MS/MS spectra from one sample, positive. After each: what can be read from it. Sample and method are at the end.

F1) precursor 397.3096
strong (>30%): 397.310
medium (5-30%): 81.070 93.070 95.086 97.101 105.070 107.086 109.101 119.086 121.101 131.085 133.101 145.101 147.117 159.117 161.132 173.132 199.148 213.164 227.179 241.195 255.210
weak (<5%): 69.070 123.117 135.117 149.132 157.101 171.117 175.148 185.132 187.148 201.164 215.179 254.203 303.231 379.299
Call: Ion formula C27H41O2+; adduct and structure open. Class: Steroids and steroid derivatives. (p = 0.99). RT 4.4 min.
Peak formulas, by exact mass: 69.070 C5H9+ | 81.070 C6H9+ | 93.070 C7H9+ | 95.086 C7H11+ | 97.101 C7H13+ | 105.070 C8H9+ | 107.086 C8H11+ | 109.101 C8H13+ | 119.086 C9H11+ | 121.101 C9H13+ | 123.117 C9H15+ | 131.085 C10H11+ | 133.101 C10H13+ | 135.117 C10H15+ | 145.101 C11H13+ | 147.117 C11H15+ | 149.132 C11H17+ | 157.101 C12H13+ | 159.117 C12H15+ | 161.132 C12H17+ | 171.117 C13H15+ | 173.132 C13H17+ | 175.148 C13H19+ | 185.132 C14H17+ | 187.148 C14H19+ | 199.148 C15H19+ | 201.164 C15H21+ | 213.164 C16H21+ | 215.179 C16H23+ | 227.179 C17H23+ | 241.195 C18H25+ | 254.203 C19H26+• | 255.210 C19H27+ | 303.231 C20H31O2+ | 379.299 C27H39O+ | 397.310 precursor

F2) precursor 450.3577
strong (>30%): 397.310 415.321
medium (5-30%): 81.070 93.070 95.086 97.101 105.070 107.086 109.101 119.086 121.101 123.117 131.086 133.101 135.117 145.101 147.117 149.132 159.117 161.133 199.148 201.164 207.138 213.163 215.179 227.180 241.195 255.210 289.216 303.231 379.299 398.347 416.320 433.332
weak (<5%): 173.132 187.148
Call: Ion formula C27H48NO4+; adduct and structure open. Class: Steroids and steroid derivatives. (p = 1.00). RT 4.2 min.
Peak formulas, by exact mass: 81.070 C6H9+ | 93.070 C7H9+ | 95.086 C7H11+ | 97.101 C7H13+ | 105.070 C8H9+ | 107.086 C8H11+ | 109.101 C8H13+ | 119.086 C9H11+ | 121.101 C9H13+ | 123.117 C9H15+ | 131.086 C10H11+ | 133.101 C10H13+ | 135.117 C10H15+ | 145.101 C11H13+ | 147.117 C11H15+ | 149.132 C11H17+ | 159.117 C12H15+ | 161.133 C12H17+ | 173.132 C13H17+ | 187.148 C14H19+ | 199.148 C15H19+ | 201.164 C15H21+ | 207.138 C13H19O2+ | 213.163 C16H21+ | 215.179 C16H23+ | 227.180 C17H23+ | 241.195 C18H25+ | 289.216 C19H29O2+ | 303.231 C20H31O2+ | 379.299 C27H39O+ | 397.310 C27H41O2+ | 415.321 C27H43O3+ | 433.332 C27H45O4+

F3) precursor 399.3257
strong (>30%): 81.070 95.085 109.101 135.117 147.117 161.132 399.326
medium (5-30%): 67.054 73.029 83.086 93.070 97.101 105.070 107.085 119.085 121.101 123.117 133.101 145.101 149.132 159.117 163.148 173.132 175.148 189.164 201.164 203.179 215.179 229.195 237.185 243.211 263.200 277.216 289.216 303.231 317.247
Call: Level 3: related to the [M+H-2H2O]+ ion of ChenoDeoxyCholic acid, CC(CCC(=O)O)C1CCC2C3C(O)CC4CC(O)CCC4(C)C3CCC12C, with +C3H6 (+42.0470 Da). 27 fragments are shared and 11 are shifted. Ion formula C27H43O2+. The formula is firmer than the structure. RT 4.3 min.
Peak formulas, by exact mass: 67.054 C5H7+ | 81.070 C6H9+ | 83.086 C6H11+ | 93.070 C7H9+ | 95.085 C7H11+ | 97.101 C7H13+ | 105.070 C8H9+ | 107.085 C8H11+ | 109.101 C8H13+ | 119.085 C9H11+ | 121.101 C9H13+ | 123.117 C9H15+ | 133.101 C10H13+ | 135.117 C10H15+ | 145.101 C11H13+ | 147.117 C11H15+ | 149.132 C11H17+ | 159.117 C12H15+ | 161.132 C12H17+ | 163.148 C12H19+ | 173.132 C13H17+ | 175.148 C13H19+ | 189.164 C14H21+ | 201.164 C15H21+ | 203.179 C15H23+ | 215.179 C16H23+ | 229.195 C17H25+ | 237.185 C15H25O2+ | 243.211 C18H27+ | 263.200 C17H27O2+ | 277.216 C18H29O2+ | 289.216 C19H29O2+ | 303.231 C20H31O2+ | 317.247 C21H33O2+ | 399.326 precursor

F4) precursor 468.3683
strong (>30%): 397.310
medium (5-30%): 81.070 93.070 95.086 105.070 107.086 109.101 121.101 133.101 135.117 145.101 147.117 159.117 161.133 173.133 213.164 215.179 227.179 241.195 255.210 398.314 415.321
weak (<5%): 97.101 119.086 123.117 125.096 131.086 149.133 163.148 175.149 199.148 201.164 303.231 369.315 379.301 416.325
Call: [M+NH4]+, C27H46O5, CC(CCCC(C)C1CCC2C3C(O)CC4CC(O)CCC4(C)C3CC(O)C12C)C(=O)O, trihydroxycholestanoic acid [level 2]. RT 4.2 min.
Peak formulas, by exact mass: 81.070 C6H9+ | 93.070 C7H9+ | 95.086 C7H11+ | 97.101 C7H13+ | 105.070 C8H9+ | 107.086 C8H11+ | 109.101 C8H13+ | 119.086 C9H11+ | 121.101 C9H13+ | 123.117 C9H15+ | 131.086 C10H11+ | 133.101 C10H13+ | 135.117 C10H15+ | 145.101 C11H13+ | 147.117 C11H15+ | 159.117 C12H15+ | 161.133 C12H17+ | 173.133 C13H17+ | 199.148 C15H19+ | 201.164 C15H21+ | 213.164 C16H21+ | 215.179 C16H23+ | 227.179 C17H23+ | 241.195 C18H25+ | 255.210 C19H27+ | 379.301 C27H39O+ | 397.310 C27H41O2+ | 415.321 C27H43O3+

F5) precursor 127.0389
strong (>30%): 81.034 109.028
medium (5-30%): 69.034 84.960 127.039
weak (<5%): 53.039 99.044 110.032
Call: Ion formula C6H7O3+; adduct and structure open. (p = 1.00). RT 4.3 min.
Peak formulas, by exact mass: 69.034 C4H5O+ | 81.034 C5H5O+ | 109.028 C6H5O2+ | 127.039 precursor

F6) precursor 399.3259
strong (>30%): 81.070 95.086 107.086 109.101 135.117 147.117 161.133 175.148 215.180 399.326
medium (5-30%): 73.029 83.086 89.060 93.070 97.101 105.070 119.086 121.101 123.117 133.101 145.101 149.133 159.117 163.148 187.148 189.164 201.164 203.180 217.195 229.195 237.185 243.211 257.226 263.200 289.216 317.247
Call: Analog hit: ChenoDeoxyCholic acid | CC(CCC(=O)O)C1CCC2C3C(O)CC4CC(O)CCC4(C)C3CCC12C | [M+H-2H2O]+ | delta +42.0470 | +C3H6. 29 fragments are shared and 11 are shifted. Ion formula C27H43O2+. RT 4.6 min.
Peak formulas, by exact mass: 81.070 C6H9+ | 83.086 C6H11+ | 93.070 C7H9+ | 95.086 C7H11+ | 97.101 C7H13+ | 105.070 C8H9+ | 107.086 C8H11+ | 109.101 C8H13+ | 119.086 C9H11+ | 121.101 C9H13+ | 123.117 C9H15+ | 133.101 C10H13+ | 135.117 C10H15+ | 145.101 C11H13+ | 147.117 C11H15+ | 149.133 C11H17+ | 159.117 C12H15+ | 161.133 C12H17+ | 163.148 C12H19+ | 175.148 C13H19+ | 187.148 C14H19+ | 189.164 C14H21+ | 201.164 C15H21+ | 203.180 C15H23+ | 215.180 C16H23+ | 217.195 C16H25+ | 229.195 C17H25+ | 237.185 C15H25O2+ | 243.211 C18H27+ | 257.226 C19H29+ | 263.200 C17H27O2+ | 289.216 C19H29O2+ | 317.247 C21H33O2+ | 399.326 precursor

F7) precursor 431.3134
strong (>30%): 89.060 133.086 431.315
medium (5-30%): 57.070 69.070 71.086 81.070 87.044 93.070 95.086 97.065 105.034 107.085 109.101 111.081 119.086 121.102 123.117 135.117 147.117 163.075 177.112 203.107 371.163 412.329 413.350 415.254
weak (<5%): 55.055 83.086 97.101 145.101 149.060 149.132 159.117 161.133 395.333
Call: Ion formula C27H43O4+; adduct and structure open. (p = 1.00). RT 4.7 min.
Peak formulas, by exact mass: 57.070 C4H9+ | 69.070 C5H9+ | 71.086 C5H11+ | 81.070 C6H9+ | 83.086 C6H11+ | 87.044 C4H7O2+ | 93.070 C7H9+ | 95.086 C7H11+ | 97.065 C6H9O+ | 97.101 C7H13+ | 105.034 C7H5O+ | 107.085 C8H11+ | 109.101 C8H13+ | 111.081 C7H11O+ | 119.086 C9H11+ | 121.102 C9H13+ | 123.117 C9H15+ | 135.117 C10H15+ | 145.101 C11H13+ | 147.117 C11H15+ | 149.060 C9H9O2+ | 159.117 C12H15+ | 161.133 C12H17+ | 163.075 C10H11O2+ | 203.107 C13H15O2+ | 431.315 precursor

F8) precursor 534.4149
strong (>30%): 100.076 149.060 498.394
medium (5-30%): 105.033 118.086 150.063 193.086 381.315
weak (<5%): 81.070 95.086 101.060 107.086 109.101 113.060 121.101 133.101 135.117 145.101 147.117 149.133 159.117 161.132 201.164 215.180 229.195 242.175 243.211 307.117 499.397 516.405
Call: Ion formula probably C32H56NO5+. (p = 0.76). RT 4.3 min.
Peak formulas, by exact mass: 100.076 C5H10NO+ | 101.060 C5H9O2+ | 105.033 C7H5O+ | 113.060 C6H9O2+ | 118.086 C5H12NO2+ | 149.060 C9H9O2+ | 193.086 C11H13O3+ | 215.180 C16H23+ | 498.394 C32H52NO3+ | 516.405 C32H54NO4+
Ranked candidates for C32H55NO5 [M+H]+: 0.07 CCC1C(O)C2C3CCC(C(C)CC(C)C(=O)NC(C(=O)O)C(C)C)C3(C)CCC2C2(C)CCC(O)CC12 (in silico) | 0.04 CC(CCCC(C)C1CCC2C3C(O)CC4CC(O)CCC4(C)C3CCC12C)C(=O)NC(C(=O)O)C(C)C (in silico) | 0.89 none of these

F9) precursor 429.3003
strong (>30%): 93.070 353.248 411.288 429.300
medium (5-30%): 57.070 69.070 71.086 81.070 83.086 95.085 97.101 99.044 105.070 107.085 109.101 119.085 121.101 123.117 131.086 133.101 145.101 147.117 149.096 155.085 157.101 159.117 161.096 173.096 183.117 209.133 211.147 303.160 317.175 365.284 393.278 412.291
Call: Ion formula C27H41O4+; adduct and structure open. Class: Steroids and steroid derivatives. (p = 1.00). RT 4.3 min.
Peak formulas, by exact mass: 57.070 C4H9+ | 69.070 C5H9+ | 71.086 C5H11+ | 81.070 C6H9+ | 83.086 C6H11+ | 93.070 C7H9+ | 95.085 C7H11+ | 97.101 C7H13+ | 99.044 C5H7O2+ | 105.070 C8H9+ | 107.085 C8H11+ | 109.101 C8H13+ | 119.085 C9H11+ | 121.101 C9H13+ | 123.117 C9H15+ | 131.086 C10H11+ | 133.101 C10H13+ | 145.101 C11H13+ | 147.117 C11H15+ | 149.096 C10H13O+ | 155.085 C12H11+ | 157.101 C12H13+ | 159.117 C12H15+ | 161.096 C11H13O+ | 173.096 C12H13O+ | 183.117 C14H15+ | 209.133 C16H17+ | 211.147 C16H19+ | 303.160 C18H23O4+ | 317.175 C19H25O4+ | 353.248 C24H33O2+ | 365.284 C26H37O+ | 393.278 C27H37O2+ | 411.288 C27H39O3+ | 429.300 precursor

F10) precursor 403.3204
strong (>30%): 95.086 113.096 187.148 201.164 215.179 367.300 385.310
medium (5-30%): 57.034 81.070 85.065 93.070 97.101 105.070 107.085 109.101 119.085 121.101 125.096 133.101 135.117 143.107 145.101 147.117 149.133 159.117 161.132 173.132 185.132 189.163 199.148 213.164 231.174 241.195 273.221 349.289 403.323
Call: Ion formula C26H43O3+; adduct and structure open. (p = 1.00). RT 4.4 min.
Peak formulas, by exact mass: 57.034 C3H5O+ | 81.070 C6H9+ | 85.065 C5H9O+ | 93.070 C7H9+ | 95.086 C7H11+ | 97.101 C7H13+ | 105.070 C8H9+ | 107.085 C8H11+ | 109.101 C8H13+ | 113.096 C7H13O+ | 119.085 C9H11+ | 121.101 C9H13+ | 125.096 C8H13O+ | 133.101 C10H13+ | 135.117 C10H15+ | 143.107 C8H15O2+ | 145.101 C11H13+ | 147.117 C11H15+ | 149.133 C11H17+ | 159.117 C12H15+ | 161.132 C12H17+ | 173.132 C13H17+ | 185.132 C14H17+ | 187.148 C14H19+ | 189.163 C14H21+ | 199.148 C15H19+ | 201.164 C15H21+ | 213.164 C16H21+ | 215.179 C16H23+ | 231.174 C16H23O+ | 241.195 C18H25+ | 273.221 C19H29O+ | 349.289 C26H37+ | 367.300 C26H39O+ | 385.310 C26H41O2+ | 403.323 precursor

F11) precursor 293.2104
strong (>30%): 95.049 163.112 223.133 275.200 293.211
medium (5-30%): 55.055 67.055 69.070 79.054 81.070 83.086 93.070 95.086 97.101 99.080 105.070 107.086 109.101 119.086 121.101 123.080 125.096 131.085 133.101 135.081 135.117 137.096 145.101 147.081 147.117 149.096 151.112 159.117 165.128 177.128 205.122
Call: Ion formula C18H29O3+; adduct and structure open. (p = 1.00). RT 4.1 min.
Peak formulas, by exact mass: 55.055 C4H7+ | 67.055 C5H7+ | 69.070 C5H9+ | 79.054 C6H7+ | 81.070 C6H9+ | 83.086 C6H11+ | 93.070 C7H9+ | 95.049 C6H7O+ | 95.086 C7H11+ | 97.101 C7H13+ | 99.080 C6H11O+ | 105.070 C8H9+ | 107.086 C8H11+ | 109.101 C8H13+ | 119.086 C9H11+ | 121.101 C9H13+ | 123.080 C8H11O+ | 125.096 C8H13O+ | 131.085 C10H11+ | 133.101 C10H13+ | 135.081 C9H11O+ | 135.117 C10H15+ | 137.096 C9H13O+ | 145.101 C11H13+ | 147.081 C10H11O+ | 147.117 C11H15+ | 149.096 C10H13O+ | 151.112 C10H15O+ | 159.117 C12H15+ | 163.112 C11H15O+ | 165.128 C11H17O+ | 177.128 C12H17O+ | 205.122 C13H17O2+ | 223.133 C13H19O3+ | 275.200 C18H27O2+ | 293.211 precursor

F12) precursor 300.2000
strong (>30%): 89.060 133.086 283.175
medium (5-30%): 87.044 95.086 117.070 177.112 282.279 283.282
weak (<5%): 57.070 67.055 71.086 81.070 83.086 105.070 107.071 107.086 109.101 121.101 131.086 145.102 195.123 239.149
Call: C12H26O7, seen as [M+NH4]+; assigned to Hexaethylene glycol, OCCOCCOCCOCCOCCOCCO. (p = 0.90). RT 4.2 min.
Peak formulas, by exact mass: 81.070 C6H9+ | 87.044 C4H7O2+ | 89.060 C4H9O2+ (piece *CCOCCO) | 95.086 C7H11+ | 109.101 C8H13+ | 117.070 C9H9+ | 131.086 C10H11+ | 133.086 C6H13O3+ (piece *CCOCCOCCO) | 283.175 C12H27O7+
Ranked candidates for C12H26O7 [M+NH4]+: 0.90 Hexaethylene glycol, OCCOCCOCCOCCOCCOCCO | 0.10 none of these

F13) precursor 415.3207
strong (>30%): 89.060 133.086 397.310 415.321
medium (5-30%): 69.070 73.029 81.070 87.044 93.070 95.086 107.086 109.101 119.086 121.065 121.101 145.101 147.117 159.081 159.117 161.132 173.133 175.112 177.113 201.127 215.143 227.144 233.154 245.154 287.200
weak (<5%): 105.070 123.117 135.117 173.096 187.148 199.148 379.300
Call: Ion formula C27H43O3+; adduct and structure open. (p = 1.00). RT 4.1 min.
Peak formulas, by exact mass: 69.070 C5H9+ | 73.029 C3H5O2+ | 81.070 C6H9+ | 87.044 C4H7O2+ | 93.070 C7H9+ | 95.086 C7H11+ | 105.070 C8H9+ | 107.086 C8H11+ | 109.101 C8H13+ | 119.086 C9H11+ | 121.065 C8H9O+ | 121.101 C9H13+ | 123.117 C9H15+ | 135.117 C10H15+ | 145.101 C11H13+ | 147.117 C11H15+ | 159.081 C11H11O+ | 159.117 C12H15+ | 161.132 C12H17+ | 173.096 C12H13O+ | 173.133 C13H17+ | 175.112 C12H15O+ | 187.148 C14H19+ | 199.148 C15H19+ | 201.127 C14H17O+ | 215.143 C15H19O+ | 227.144 C16H19O+ | 233.154 C15H21O2+ | 245.154 C16H21O2+ | 287.200 C19H27O2+ | 379.300 C27H39O+ | 397.310 C27H41O2+ | 415.321 precursor

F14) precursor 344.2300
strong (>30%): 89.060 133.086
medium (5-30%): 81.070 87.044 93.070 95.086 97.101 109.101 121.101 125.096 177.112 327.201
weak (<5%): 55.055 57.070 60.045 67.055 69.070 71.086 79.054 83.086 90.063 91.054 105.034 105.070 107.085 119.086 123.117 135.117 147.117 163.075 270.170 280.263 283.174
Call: C14H30O8, seen as [M+NH4]+; assigned to heptaethylene glycol, OCCOCCOCCOCCOCCOCCOCCO. (p = 0.91). RT 4.2 min.
Peak formulas, by exact mass: 67.055 C5H7+ | 81.070 C6H9+ | 83.086 C6H11+ | 87.044 C4H7O2+ | 89.060 C4H9O2+ (piece *CCOCCO) | 93.070 C7H9+ | 95.086 C7H11+ | 97.101 C7H13+ | 105.034 C7H5O+ | 107.085 C8H11+ | 109.101 C8H13+ | 119.086 C9H11+ | 121.101 C9H13+ | 125.096 C8H13O+ | 133.086 C6H13O3+ (piece *CCOCCOCCO) | 135.117 C10H15+ | 177.112 C8H17O4+ (piece *CCOCCOCCOCCO) | 327.201 C14H31O8+
Ranked candidates for C14H30O8 [M+NH4]+: 0.91 heptaethylene glycol, OCCOCCOCCOCCOCCOCCOCCO | 0.09 none of these

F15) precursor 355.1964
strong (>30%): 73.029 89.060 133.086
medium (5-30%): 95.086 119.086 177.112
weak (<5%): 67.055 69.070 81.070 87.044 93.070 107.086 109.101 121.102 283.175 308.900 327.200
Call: Ion C15H31O9+, likely [M+H]+ of C15H30O9; structure open. (p = 0.97). RT 4.2 min.
Peak formulas, by exact mass: 73.029 C3H5O2+ | 87.044 C4H7O2+ | 89.060 C4H9O2+ | 93.070 C7H9+ | 95.086 C7H11+ | 119.086 C9H11+ | 133.086 C6H13O3+ | 177.112 C8H17O4+
Ranked candidates for C15H30O9 [M+H]+: 0.22 O=COCCOCCOCCOCCOCCOCCOCCO (in silico) | 0.78 none of these

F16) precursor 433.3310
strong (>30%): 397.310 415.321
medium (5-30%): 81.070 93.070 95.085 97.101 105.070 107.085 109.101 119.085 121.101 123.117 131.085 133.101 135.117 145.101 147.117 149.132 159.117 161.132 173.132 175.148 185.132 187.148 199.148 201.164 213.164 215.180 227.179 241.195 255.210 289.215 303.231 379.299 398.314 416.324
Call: Ion formula C27H45O4+; adduct and structure open. (p = 1.00). RT 4.3 min.
Peak formulas, by exact mass: 81.070 C6H9+ | 93.070 C7H9+ | 95.085 C7H11+ | 97.101 C7H13+ | 105.070 C8H9+ | 107.085 C8H11+ | 109.101 C8H13+ | 119.085 C9H11+ | 121.101 C9H13+ | 123.117 C9H15+ | 131.085 C10H11+ | 133.101 C10H13+ | 135.117 C10H15+ | 145.101 C11H13+ | 147.117 C11H15+ | 149.132 C11H17+ | 159.117 C12H15+ | 161.132 C12H17+ | 173.132 C13H17+ | 175.148 C13H19+ | 185.132 C14H17+ | 187.148 C14H19+ | 199.148 C15H19+ | 201.164 C15H21+ | 213.164 C16H21+ | 215.180 C16H23+ | 227.179 C17H23+ | 241.195 C18H25+ | 255.210 C19H27+ | 289.215 C19H29O2+ | 303.231 C20H31O2+ | 379.299 C27H39O+ | 397.310 C27H41O2+ | 415.321 C27H43O3+

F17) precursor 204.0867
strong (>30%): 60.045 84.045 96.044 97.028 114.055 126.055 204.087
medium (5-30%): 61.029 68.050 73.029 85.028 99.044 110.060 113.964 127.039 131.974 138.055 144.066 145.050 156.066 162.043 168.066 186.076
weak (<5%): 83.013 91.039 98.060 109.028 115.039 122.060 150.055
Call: Ion formula C8H14NO5+; adduct and structure open. (p = 1.00). RT 4.2 min.
Peak formulas, by exact mass: 60.045 C2H6NO+ | 61.029 C2H5O2+ | 68.050 C4H6N+ | 73.029 C3H5O2+ | 84.045 C4H6NO+ | 85.028 C4H5O2+ | 96.044 C5H6NO+ | 97.028 C5H5O2+ | 99.044 C5H7O2+ | 110.060 C6H8NO+ | 114.055 C5H8NO2+ | 126.055 C6H8NO2+ | 127.039 C6H7O3+ | 138.055 C7H8NO2+ | 144.066 C6H10NO3+ | 145.050 C6H9O4+ | 156.066 C7H10NO3+ | 168.066 C8H10NO3+ | 186.076 C8H12NO4+ | 204.087 precursor

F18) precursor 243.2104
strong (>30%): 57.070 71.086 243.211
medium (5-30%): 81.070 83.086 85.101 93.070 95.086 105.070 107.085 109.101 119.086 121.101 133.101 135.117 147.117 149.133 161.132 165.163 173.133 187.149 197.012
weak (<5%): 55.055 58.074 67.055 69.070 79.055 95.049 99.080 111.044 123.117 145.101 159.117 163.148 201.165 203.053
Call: Ion formula C18H27+; adduct and structure open. (p = 0.98). RT 4.4 min.
Peak formulas, by exact mass: 55.055 C4H7+ | 57.070 C4H9+ | 67.055 C5H7+ | 69.070 C5H9+ | 71.086 C5H11+ | 79.055 C6H7+ | 81.070 C6H9+ | 83.086 C6H11+ | 85.101 C6H13+ | 93.070 C7H9+ | 95.086 C7H11+ | 105.070 C8H9+ | 107.085 C8H11+ | 109.101 C8H13+ | 119.086 C9H11+ | 121.101 C9H13+ | 123.117 C9H15+ | 133.101 C10H13+ | 135.117 C10H15+ | 145.101 C11H13+ | 147.117 C11H15+ | 149.133 C11H17+ | 159.117 C12H15+ | 161.132 C12H17+ | 163.148 C12H19+ | 165.163 C12H21+ | 173.133 C13H17+ | 187.149 C14H19+ | 201.165 C15H21+ | 243.211 precursor

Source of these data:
Source given for the study: environmental samples
MS platform: Q Exactive
Preparation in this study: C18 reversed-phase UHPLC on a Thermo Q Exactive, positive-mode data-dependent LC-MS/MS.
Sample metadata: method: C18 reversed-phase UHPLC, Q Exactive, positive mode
Title: EMP 500 Metabolomics
